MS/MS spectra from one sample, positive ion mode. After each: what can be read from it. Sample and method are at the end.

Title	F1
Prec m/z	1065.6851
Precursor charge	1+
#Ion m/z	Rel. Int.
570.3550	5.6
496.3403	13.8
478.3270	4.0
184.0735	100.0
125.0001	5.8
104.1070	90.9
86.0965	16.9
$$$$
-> [2M+Na]+ of LPC 18:1, C26H52NO7P. This ion alone may not settle the call. Confidence 0.91. It comes off at 6.2 min.
Peaks:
  478.3270: C22H50NNaO6P+
  104.1070: C5H14NO+
  86.0965: C5H12N+

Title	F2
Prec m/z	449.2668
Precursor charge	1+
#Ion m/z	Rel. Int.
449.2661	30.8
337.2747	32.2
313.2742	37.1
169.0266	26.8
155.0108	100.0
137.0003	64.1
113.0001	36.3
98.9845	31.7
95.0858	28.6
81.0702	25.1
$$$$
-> The ion is C27H38NaO4+. This ion alone may not settle the call. Confidence 0.98. It comes off at 7.1 min.
Peaks:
  449.2661: C27H38NaO4+ (precursor)
  169.0266: C9H6NaO2+
  95.0858: C7H11+
  81.0702: C6H9+

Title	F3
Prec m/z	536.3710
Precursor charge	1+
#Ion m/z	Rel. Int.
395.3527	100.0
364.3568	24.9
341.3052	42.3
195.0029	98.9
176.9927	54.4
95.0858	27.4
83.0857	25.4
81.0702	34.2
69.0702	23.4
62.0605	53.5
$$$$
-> The ion is C27H55NO7P+. Confidence 0.98. It comes off at 7.5 min.
Peaks:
  395.3527: C25H47O3+
  364.3568: C24H46NO+
  341.3052: C21H41O3+
  95.0858: C7H11+
  83.0857: C6H11+
  81.0702: C6H9+
  69.0702: C5H9+
  62.0605: C2H8NO+

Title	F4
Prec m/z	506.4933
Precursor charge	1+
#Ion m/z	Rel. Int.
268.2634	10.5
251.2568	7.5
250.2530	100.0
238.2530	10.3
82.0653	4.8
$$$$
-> C33H64NO2+; most likely C33H65NO3 as [M+H-H2O]+. No structure assigned. Confidence 0.97. It comes off at 10.1 min.
Peaks:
  268.2634: C17H34NO+
  250.2530: C17H32N+
  238.2530: C16H32N+
  82.0653: C5H8N+

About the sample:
Source: Mus musculus
Instrument: Q Exactive
Preparation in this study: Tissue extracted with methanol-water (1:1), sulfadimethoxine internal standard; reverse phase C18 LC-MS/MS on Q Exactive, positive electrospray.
Extract: methanol-water (1:1)
Material: duodenum
Method: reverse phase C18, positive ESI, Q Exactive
Data set: ABX 3D Mouse Plates 1-16
Keywords: 3DMouse
